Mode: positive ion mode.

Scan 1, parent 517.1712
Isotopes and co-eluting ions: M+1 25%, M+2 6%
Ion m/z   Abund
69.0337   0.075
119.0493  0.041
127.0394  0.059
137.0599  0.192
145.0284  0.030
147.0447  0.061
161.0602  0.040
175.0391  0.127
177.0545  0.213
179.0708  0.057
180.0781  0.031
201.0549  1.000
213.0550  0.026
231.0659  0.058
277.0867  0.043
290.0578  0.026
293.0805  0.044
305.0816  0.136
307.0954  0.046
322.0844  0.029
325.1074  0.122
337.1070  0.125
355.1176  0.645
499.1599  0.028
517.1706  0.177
Ion formula C26H29O11+; adduct and structure open. Estimated probability 1.00. tR 1.8 min. CE 30.
Assigned peaks: 69.0337: C4H5O+; 119.0493: C8H7O+; 127.0394: C6H7O3+; 137.0599: C8H9O2+; 147.0447: C9H7O2+; 161.0602: C10H9O2+; 175.0391: C10H7O3+; 177.0545: C10H9O3+; 179.0708: C10H11O3+; 201.0549: C12H9O3+; 231.0659: C13H11O4+; 277.0867: C18H13O3+; 293.0805: C18H13O4+; 305.0816: C19H13O4+; 325.1074: C19H17O5+; 337.1070: C20H17O5+; 355.1176: C20H19O6+; 517.1706: C26H29O11+ precursor

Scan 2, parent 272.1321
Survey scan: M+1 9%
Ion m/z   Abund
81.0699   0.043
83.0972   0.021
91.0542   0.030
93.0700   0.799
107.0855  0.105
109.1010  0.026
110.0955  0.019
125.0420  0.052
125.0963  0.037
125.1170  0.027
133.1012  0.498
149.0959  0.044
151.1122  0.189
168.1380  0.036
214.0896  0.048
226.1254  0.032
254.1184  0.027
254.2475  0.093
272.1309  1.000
Tentative composition C13H22NO3S+. Estimated probability 0.78. tR 1.8 min. CE 30.
Assigned peaks: 81.0699: C6H9+; 93.0700: C7H9+; 107.0855: C8H11+; 125.0420: C7H9S+; 125.0963: C8H13O+; 133.1012: C10H13+; 149.0959: C10H13O+; 151.1122: C10H15O+; 168.1380: C10H18NO+; 214.0896: C10H16NO2S+ (C3H6O lost); 226.1254: C12H20NOS+ (CH2O2 lost); 272.1309: C13H22NO3S+ precursor

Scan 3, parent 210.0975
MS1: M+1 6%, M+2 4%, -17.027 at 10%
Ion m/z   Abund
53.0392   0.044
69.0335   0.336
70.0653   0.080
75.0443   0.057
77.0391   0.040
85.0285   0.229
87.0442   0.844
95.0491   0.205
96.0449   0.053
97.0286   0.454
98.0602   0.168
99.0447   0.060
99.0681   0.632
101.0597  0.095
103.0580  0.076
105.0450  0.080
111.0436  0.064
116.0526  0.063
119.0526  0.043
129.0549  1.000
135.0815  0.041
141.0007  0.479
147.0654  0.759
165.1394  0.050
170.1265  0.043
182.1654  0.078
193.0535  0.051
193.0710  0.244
Ion formula C7H16NO6+; adduct and structure open. Estimated probability 0.99. tR 1.9 min. CE 30.
Assigned peaks: 53.0392: C4H5+; 69.0335: C4H5O+; 75.0443: C3H7O2+; 77.0391: C6H5+; 85.0285: C4H5O2+; 87.0442: C4H7O2+; 95.0491: C6H7O+; 97.0286: C5H5O2+; 99.0447: C5H7O2+; 101.0597: C5H9O2+; 111.0436: C6H7O2+ (CH9NO4 lost); 129.0549: C6H9O3+ (CH7NO3 lost); 147.0654: C6H11O4+ (CH5NO2 lost); 193.0710: C7H13O6+ (NH3 lost)

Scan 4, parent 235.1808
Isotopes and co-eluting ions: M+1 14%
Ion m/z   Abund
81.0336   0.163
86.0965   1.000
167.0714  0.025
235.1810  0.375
Ion C14H23N2O+, likely [M+H]+ of C14H22N2O; structure open. Estimated probability 0.98. tR 1.9 min. CE 30.
Assigned peaks: 81.0336: C5H5O+; 86.0965: C5H12N+; 235.1810: C14H23N2O+ precursor

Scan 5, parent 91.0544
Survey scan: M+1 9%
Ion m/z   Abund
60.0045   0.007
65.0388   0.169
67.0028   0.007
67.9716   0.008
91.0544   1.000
Ion formula C7H7+; adduct and structure open. Estimated probability 0.96. tR 1.9 min. CE 30.
Assigned peaks: 65.0388: C5H5+ (C2H2 lost); 91.0544: C7H7+ precursor

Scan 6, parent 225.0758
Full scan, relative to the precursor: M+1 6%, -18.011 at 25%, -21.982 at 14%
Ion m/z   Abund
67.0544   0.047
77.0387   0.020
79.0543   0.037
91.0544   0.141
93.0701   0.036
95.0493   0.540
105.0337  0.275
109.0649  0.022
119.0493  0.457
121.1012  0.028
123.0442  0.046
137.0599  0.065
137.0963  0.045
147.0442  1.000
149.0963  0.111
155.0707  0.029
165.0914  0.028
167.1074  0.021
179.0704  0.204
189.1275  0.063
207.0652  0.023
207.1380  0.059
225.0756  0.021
Ion C11H13O5+, likely [M+H]+ of C11H12O5; structure open. Estimated probability 0.80. tR 2.0 min. CE 30.
Assigned peaks: 67.0544: C5H7+; 91.0544: C7H7+; 95.0493: C6H7O+; 105.0337: C7H5O+; 119.0493: C8H7O+; 123.0442: C7H7O2+; 137.0599: C8H9O2+ (C3H4O3 lost); 137.0963: C9H13O+ (C2O4 lost); 147.0442: C9H7O2+ (C2H6O3 lost); 179.0704: C10H11O3+ (CH2O2 lost); 225.0756: C11H13O5+ precursor

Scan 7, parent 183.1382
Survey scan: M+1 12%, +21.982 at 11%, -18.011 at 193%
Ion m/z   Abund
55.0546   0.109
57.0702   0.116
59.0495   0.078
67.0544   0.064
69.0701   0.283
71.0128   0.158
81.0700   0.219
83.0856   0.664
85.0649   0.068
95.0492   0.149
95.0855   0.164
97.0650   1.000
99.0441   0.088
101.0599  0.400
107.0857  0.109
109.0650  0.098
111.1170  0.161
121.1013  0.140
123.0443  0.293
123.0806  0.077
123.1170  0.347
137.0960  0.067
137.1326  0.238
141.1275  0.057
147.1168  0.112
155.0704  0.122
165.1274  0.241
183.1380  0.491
Ion formula C11H19O2+; adduct and structure open. Estimated probability 1.00. tR 2.1 min. CE 30.
Assigned peaks: 55.0546: C4H7+; 57.0702: C4H9+; 59.0495: C3H7O+; 67.0544: C5H7+; 69.0701: C5H9+; 71.0128: C3H3O2+; 81.0700: C6H9+; 83.0856: C6H11+; 85.0649: C5H9O+ (C6H10O lost); 95.0492: C6H7O+ (C5H12O lost); 95.0855: C7H11+ (C4H8O2 lost); 97.0650: C6H9O+ (C5H10O lost); 99.0441: C5H7O2+ (C6H12 lost); 101.0599: C5H9O2+ (C6H10 lost); 107.0857: C8H11+ (C3H8O2 lost); 109.0650: C7H9O+ (C4H10O lost); 111.1170: C8H15+ (C3H4O2 lost); 121.1013: C9H13+ (C2H6O2 lost); 123.0806: C8H11O+ (C3H8O lost); 123.1170: C9H15+ (C2H4O2 lost); 137.0960: C9H13O+ (C2H6O lost); 137.1326: C10H17+ (CH2O2 lost); 141.1275: C9H17O+ (C2H2O lost); 147.1168: C11H15+ (2 H2O lost); 165.1274: C11H17O+ (H2O lost); 183.1380: C11H19O2+ precursor

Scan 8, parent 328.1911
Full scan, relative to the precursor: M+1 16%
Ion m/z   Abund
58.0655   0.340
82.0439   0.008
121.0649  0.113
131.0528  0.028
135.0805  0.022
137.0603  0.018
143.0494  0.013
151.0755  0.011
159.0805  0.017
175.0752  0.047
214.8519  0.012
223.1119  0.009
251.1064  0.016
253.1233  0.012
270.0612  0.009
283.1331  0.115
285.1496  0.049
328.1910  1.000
Ion C20H26NO3+, likely [M]+ of C20H26NO3; structure open. Estimated probability 0.98. tR 2.2 min. CE 30.
Structure candidates for C20H26NO3 [M]+, most likely first: COc1ccc(CC2c3cc(O)c(OC)cc3CC[N+]2(C)C)cc1, p=0.11; COc1ccc(CC2c3cc(OC)c(O)cc3CC[N+]2(C)C)cc1 (in silico), p=0.05; something else, p=0.84
Assigned peaks: 58.0655: C3H8N+; 121.0649: C8H9O+; 135.0805: C9H11O+; 137.0603: C8H9O2+; 159.0805: C11H11O+; 175.0752: C11H11O2+; 251.1064: C17H15O2+ (C3H11NO lost); 283.1331: C18H19O3+ (C2H7N lost); 285.1496: C18H21O3+ (C2H5N lost); 328.1910: C20H26NO3+ precursor

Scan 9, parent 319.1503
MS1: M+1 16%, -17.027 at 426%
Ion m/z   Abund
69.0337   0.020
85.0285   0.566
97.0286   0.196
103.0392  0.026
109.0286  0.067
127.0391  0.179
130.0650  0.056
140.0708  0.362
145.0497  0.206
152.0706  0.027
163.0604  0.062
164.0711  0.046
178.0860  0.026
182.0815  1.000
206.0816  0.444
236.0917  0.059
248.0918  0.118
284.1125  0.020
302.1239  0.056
Ion C13H23N2O7+, likely [M+NH4]+ of C13H19NO7; structure open. Estimated probability 0.92. tR 2.2 min. CE 30.
Structure candidates for C13H19NO7 [M+NH4]+, most likely first: CCC1=C(C)C(=O)N(C2OC(CO)C(O)C(O)C2O)C1=O, p=0.41; something else, p=0.59
Assigned peaks: 85.0285: C4H5O2+; 97.0286: C5H5O2+; 109.0286: C6H5O2+; 127.0391: C6H7O3+; 130.0650: C9H8N+; 140.0708: C7H10NO2+; 145.0497: C6H9O4+; 163.0604: C6H11O5+; 164.0711: C9H10NO2+; 182.0815: C9H12NO3+; 206.0816: C11H12NO3+; 236.0917: C12H14NO4+ (CH9NO3 lost); 248.0918: C13H14NO4+ (H9NO3 lost); 302.1239: C13H20NO7+ (NH3 lost)

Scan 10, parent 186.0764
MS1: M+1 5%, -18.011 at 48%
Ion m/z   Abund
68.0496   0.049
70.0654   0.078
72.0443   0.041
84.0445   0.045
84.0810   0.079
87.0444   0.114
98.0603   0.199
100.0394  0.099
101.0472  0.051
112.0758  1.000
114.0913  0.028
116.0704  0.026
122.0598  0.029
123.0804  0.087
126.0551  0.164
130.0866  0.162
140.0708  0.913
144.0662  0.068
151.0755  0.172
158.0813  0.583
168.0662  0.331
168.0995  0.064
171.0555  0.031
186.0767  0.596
Ion formula C8H12NO4+; adduct and structure open. Estimated probability 0.99. tR 2.3 min. CE 30.
Assigned peaks: 68.0496: C4H6N+; 70.0654: C4H8N+; 72.0443: C3H6NO+; 84.0445: C4H6NO+; 84.0810: C5H10N+; 87.0444: C4H7O2+ (C4H5NO2 lost); 98.0603: C5H8NO+ (C3H4O3 lost); 100.0394: C4H6NO2+ (C4H6O2 lost); 112.0758: C6H10NO+ (C2H2O3 lost); 126.0551: C6H8NO2+ (C2H4O2 lost); 130.0866: C6H12NO2+ (C2O2 lost); 140.0708: C7H10NO2+ (CH2O2 lost); 144.0662: C6H10NO3+ (C2H2O lost); 158.0813: C7H12NO3+ (CO lost); 168.0662: C8H10NO3+ (H2O lost); 186.0767: C8H12NO4+ precursor

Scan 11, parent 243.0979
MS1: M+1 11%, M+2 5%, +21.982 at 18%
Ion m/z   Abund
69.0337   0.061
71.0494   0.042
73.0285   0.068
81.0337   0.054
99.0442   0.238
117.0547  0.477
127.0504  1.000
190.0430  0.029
Neutral formula C10H14N2O5 ([M+H]+); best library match Thymidine, SMILES Cc1cn(C2CC(O)C(CO)O2)c(=O)nc1O. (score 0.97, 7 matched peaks). tR 2.3 min. CE 30.
Assigned peaks: 69.0337: C4H5O+; 71.0494: C4H7O+; 73.0285: C3H5O2+; 81.0337: C5H5O+; 99.0442: C5H7O2+; 117.0547: C5H9O3+; 127.0504: C5H7N2O2+

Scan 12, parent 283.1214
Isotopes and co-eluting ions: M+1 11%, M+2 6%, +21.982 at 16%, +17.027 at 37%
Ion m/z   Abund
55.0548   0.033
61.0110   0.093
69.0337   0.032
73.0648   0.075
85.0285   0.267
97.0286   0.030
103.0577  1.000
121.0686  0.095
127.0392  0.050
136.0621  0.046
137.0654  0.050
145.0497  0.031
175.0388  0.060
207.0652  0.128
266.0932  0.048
Ion C11H23O6S+, likely [M+H]+ of C11H22O6S; structure open. Estimated probability 0.99. tR 2.4 min. CE 30.
Structure candidates for C11H22O6S [M+H]+, most likely first: CSCCCCOC1OC(CO)C(O)C(O)C1O (in silico), p=0.12; something else, p=0.88
Assigned peaks: 61.0110: C2H5S+; 73.0648: C4H9O+; 85.0285: C4H5O2+; 103.0577: C5H11S+; 121.0686: C5H13OS+; 127.0392: C6H7O3+

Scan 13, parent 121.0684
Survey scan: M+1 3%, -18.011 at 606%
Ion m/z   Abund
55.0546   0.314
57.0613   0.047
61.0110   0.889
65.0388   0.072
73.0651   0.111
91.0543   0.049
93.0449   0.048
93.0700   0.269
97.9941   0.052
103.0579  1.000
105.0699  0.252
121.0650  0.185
Ion C5H13OS+, likely [M+H]+ of C5H12OS; structure open. Estimated probability 1.00. tR 2.4 min. CE 30.
Structure candidates for C5H12OS [M+H]+, most likely first: 4-methylsulanylbutan-2-ol, CSCCC(C)O, p=0.45; something else, p=0.55
Assigned peaks: 55.0546: C4H7+ (CH6OS lost); 61.0110: C2H5S+ (C3H8O lost); 73.0651: C4H9O+ (CH4S lost); 103.0579: C5H11S+ (H2O lost)

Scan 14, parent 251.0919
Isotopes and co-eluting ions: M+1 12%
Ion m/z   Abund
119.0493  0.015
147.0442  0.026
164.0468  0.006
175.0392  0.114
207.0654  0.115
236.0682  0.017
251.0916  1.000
Ion formula C13H15O5+; adduct and structure open. Estimated probability 1.00. tR 2.4 min. CE 30.
Assigned peaks: 119.0493: C8H7O+; 147.0442: C9H7O2+; 175.0392: C10H7O3+ (C3H8O2 lost); 207.0654: C11H11O4+ (C2H4O lost); 236.0682: C12H12O5+•; 251.0916: C13H15O5+ precursor

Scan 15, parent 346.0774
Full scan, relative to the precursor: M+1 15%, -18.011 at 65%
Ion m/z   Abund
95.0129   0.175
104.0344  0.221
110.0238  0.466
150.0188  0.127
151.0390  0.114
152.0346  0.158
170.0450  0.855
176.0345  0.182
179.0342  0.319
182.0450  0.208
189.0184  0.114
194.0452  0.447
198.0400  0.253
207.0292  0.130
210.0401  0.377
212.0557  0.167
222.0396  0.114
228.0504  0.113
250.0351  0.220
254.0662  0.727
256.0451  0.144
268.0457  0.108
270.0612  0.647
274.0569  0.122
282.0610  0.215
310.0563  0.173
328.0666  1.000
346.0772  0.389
Ion formula C13H16NO10+; adduct and structure open. Estimated probability 0.93. tR 2.4 min. CE 30.
Assigned peaks: 95.0129: C5H3O2+; 104.0344: C3H6NO3+; 110.0238: C5H4NO2+; 150.0188: C7H4NO3+; 151.0390: C8H7O3+; 152.0346: C7H6NO3+; 170.0450: C7H8NO4+; 176.0345: C9H6NO3+; 179.0342: C9H7O4+; 182.0450: C8H8NO4+; 194.0452: C9H8NO4+; 198.0400: C8H8NO5+; 207.0292: C10H7O5+; 210.0401: C9H8NO5+; 212.0557: C9H10NO5+; 222.0396: C10H8NO5+; 228.0504: C9H10NO6+; 250.0351: C11H8NO6+ (C2H8O4 lost); 254.0662: C11H12NO6+ (C2H4O4 lost); 256.0451: C10H10NO7+ (C3H6O3 lost); 268.0457: C11H10NO7+ (C2H6O3 lost); 270.0612: C11H12NO7+ (C2H4O3 lost); 274.0569: C10H12NO8+ (C3H4O2 lost); 282.0610: C12H12NO7+ (CH2O2 + H2O lost); 310.0563: C13H12NO8+ (2 H2O lost); 328.0666: C13H14NO9+ (H2O lost); 346.0772: C13H16NO10+ precursor

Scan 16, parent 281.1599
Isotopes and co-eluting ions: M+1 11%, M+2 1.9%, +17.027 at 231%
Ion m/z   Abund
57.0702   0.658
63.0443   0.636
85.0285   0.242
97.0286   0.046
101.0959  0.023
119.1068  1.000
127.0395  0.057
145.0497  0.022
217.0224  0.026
Ion C12H25O7+, likely [M+H]+ of C12H24O7; structure open. Estimated probability 0.99. tR 2.5 min. CE 30.
Structure candidates for C12H24O7 [M+H]+, most likely first: 2-(2-butoxyethoxy)-6-(hydroxymethyl)oxane-3,4,5-triol, CCCCOCCOC1OC(CO)C(O)C(O)C1O (in silico), p=0.22; something else, p=0.78
Assigned peaks: 57.0702: C4H9+; 63.0443: C2H7O2+; 85.0285: C4H5O2+; 97.0286: C5H5O2+; 119.1068: C6H15O2+; 127.0395: C6H7O3+

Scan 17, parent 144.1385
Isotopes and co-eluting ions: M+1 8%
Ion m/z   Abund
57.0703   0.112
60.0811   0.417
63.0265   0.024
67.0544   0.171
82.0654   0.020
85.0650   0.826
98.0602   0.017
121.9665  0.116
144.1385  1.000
Ion formula C8H18NO+; adduct and structure open. Estimated probability 1.00. tR 2.5 min. CE 30.
Structure candidates for C8H18NO [M]+, most likely first: trimethyl(5-oxopentyl)azanium, C[N+](C)(C)CCCCC=O, p=0.10; N,N,N-trimethyl-N-(4-oxopentyl)ammonium, CC(=O)CCC[N+](C)(C)C, p=0.06; CC(CC=O)C[N+](C)(C)C (in silico), p=0.03; something else, p=0.81
Assigned peaks: 57.0703: C4H9+ (C4H9NO lost); 60.0811: C3H10N+ (C5H8O lost); 67.0544: C5H7+ (C3H11NO lost); 85.0650: C5H9O+ (C3H9N lost); 144.1385: C8H18NO+ precursor

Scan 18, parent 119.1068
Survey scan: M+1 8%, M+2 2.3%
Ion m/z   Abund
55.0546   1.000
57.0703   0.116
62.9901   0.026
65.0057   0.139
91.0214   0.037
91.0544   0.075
Ion C6H15O2+, likely [M+H]+ of C6H14O2; structure open. Estimated probability 1.00. tR 2.5 min. CE 30.
Structure candidates for C6H14O2 [M+H]+, most likely first: 1,6-hexanediol, OCCCCCCO, p=0.35; 4-Methyl-1,2-dihydroxypentane, CC(C)CC(O)CO, p=0.07; 1,2-Hexanediol, CCCCC(O)CO, p=0.05; something else, p=0.53
Assigned peaks: 55.0546: C4H7+ (C2H8O2 lost); 57.0703: C4H9+ (C2H6O2 lost)

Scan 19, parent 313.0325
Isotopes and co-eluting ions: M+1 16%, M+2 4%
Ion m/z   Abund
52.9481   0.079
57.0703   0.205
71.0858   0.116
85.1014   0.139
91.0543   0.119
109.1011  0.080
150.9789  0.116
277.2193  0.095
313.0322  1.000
Ion C11H14KO8+, likely [M+K]+ of C11H14O8; structure open. Another ion of the same compound would help confirm this. Estimated probability 0.93. tR 2.5 min. CE 30.
Assigned peaks: 57.0703: C4H9+; 71.0858: C5H11+; 91.0543: C7H7+; 150.9789: C5H4KO3+; 313.0322: C11H14KO8+ precursor

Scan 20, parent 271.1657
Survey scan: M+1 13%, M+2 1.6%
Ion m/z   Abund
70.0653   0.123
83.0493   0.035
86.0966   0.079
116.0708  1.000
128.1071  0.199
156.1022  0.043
Ion C13H23N2O4+, likely [M+H]+ of C13H22N2O4; structure open. Estimated probability 1.00. tR 2.5 min. CE 30.
Structure candidates for C13H22N2O4 [M+H]+, most likely first: CC(=O)NC(CC(C)C)C(=O)N1CCCC1C(=O)O, p=0.10; CCC(C)C(NC(C)=O)C(=O)N1CCCC1C(=O)O (in silico), p=0.07; something else, p=0.83
Assigned peaks: 70.0653: C4H8N+; 86.0966: C5H12N+; 116.0708: C5H10NO2+; 128.1071: C7H14NO+; 156.1022: C8H14NO2+

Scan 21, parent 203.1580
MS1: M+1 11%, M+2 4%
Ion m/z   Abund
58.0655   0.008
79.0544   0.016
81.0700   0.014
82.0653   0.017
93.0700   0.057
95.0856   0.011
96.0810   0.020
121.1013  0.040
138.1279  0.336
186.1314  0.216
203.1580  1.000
Ion formula C10H23N2S+; adduct and structure open. Estimated probability 0.99. tR 2.5 min. CE 30.
Assigned peaks: 79.0544: C6H7+; 81.0700: C6H9+; 82.0653: C5H8N+; 93.0700: C7H9+; 96.0810: C6H10N+; 138.1279: C9H16N+ (CH7NS lost); 186.1314: C10H20NS+ (NH3 lost); 203.1580: C10H23N2S+ precursor

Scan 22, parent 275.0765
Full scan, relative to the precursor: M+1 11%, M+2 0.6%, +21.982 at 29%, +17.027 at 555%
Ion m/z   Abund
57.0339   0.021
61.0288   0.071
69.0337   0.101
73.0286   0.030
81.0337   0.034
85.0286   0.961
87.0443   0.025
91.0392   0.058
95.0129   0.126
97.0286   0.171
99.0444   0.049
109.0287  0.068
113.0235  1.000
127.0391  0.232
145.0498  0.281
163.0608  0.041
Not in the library, but it fragments like 2-methyl-3-[(2S,3R,4S,5S,6R)-3,4,5-trihydroxy-6-(hydroxymethyl)oxan-2-yl]oxypyran-4-one (Cc1occc(=O)c1OC1OC(CO)C(O)C(O)C1O) offset by -14.0157 = -CH2. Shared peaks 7, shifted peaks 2. Ion C11H15O8+, neutral C11H14O8. The scaffold is a hypothesis. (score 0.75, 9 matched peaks). tR 2.5 min. CE 30.
Assigned peaks: 57.0339: C3H5O+; 61.0288: C2H5O2+; 69.0337: C4H5O+; 81.0337: C5H5O+; 85.0286: C4H5O2+; 91.0392: C3H7O3+; 95.0129: C5H3O2+; 97.0286: C5H5O2+; 109.0287: C6H5O2+; 113.0235: C5H5O3+; 127.0391: C6H7O3+; 145.0498: C6H9O4+

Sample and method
Source: Arabidopsis thaliana
Mass spectrometer: Thermo Q Exactive HF hybrid Orbitrap
This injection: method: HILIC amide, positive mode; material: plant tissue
Title: Arabidopsis Nit1 knockout metabolomics
